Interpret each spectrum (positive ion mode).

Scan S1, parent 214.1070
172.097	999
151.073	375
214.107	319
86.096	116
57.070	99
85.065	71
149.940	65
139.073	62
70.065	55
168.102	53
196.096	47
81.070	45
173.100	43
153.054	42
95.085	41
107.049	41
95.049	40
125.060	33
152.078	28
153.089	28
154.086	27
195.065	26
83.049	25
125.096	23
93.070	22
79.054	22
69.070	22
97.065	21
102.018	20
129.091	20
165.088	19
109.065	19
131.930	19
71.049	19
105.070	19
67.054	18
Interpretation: Composition C10H16NO4+; not identified further. RT = 1.6 min.
Assigned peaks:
- m/z 214.107 precursor
- m/z 196.096 C10H14NO3+ loss of H2O
- m/z 172.097 C8H14NO3+ loss of C2H2O
- m/z 168.102 C9H14NO2+ loss of CH2O2
- m/z 153.054 C8H9O3+ loss of C2H7NO
- m/z 107.049 C7H7O+
- m/z 95.085 C7H11+
- m/z 86.096 C5H12N+
- m/z 85.065 C5H9O+
- m/z 81.070 C6H9+
- m/z 70.065 C4H8N+
- m/z 57.070 C4H9+

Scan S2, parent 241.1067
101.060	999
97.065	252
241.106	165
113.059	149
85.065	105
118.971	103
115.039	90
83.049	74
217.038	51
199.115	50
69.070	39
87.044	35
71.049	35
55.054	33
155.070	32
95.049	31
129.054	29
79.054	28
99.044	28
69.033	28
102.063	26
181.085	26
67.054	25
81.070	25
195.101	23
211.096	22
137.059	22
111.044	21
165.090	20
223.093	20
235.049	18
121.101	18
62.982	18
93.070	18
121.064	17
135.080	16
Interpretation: Composition C12H17O5+; not identified further. RT = 1.6 min.
Assigned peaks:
- m/z 241.106 precursor
- m/z 115.039 C5H7O3+
- m/z 113.059 C6H9O2+
- m/z 101.060 C5H9O2+
- m/z 97.065 C6H9O+
- m/z 85.065 C5H9O+
- m/z 83.049 C5H7O+

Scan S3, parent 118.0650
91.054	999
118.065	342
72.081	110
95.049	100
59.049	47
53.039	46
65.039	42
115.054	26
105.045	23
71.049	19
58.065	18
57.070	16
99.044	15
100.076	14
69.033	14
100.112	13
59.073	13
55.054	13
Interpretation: Composition C8H8N+; not identified further. RT = 1.6 min.
Assigned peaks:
- m/z 118.065 precursor
- m/z 91.054 C7H7+ loss of HCN
- m/z 65.039 C5H5+ loss of C3H3N
- m/z 53.039 C4H5+ loss of C4H3N

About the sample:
Source: Alternaria
Instrument: Q Exactive
Time: 3 weeks
Material: fungal culture extract
Method: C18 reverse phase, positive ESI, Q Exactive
Extract: ethyl acetate
Data set: Chemical and Genetic Fungal Diversity
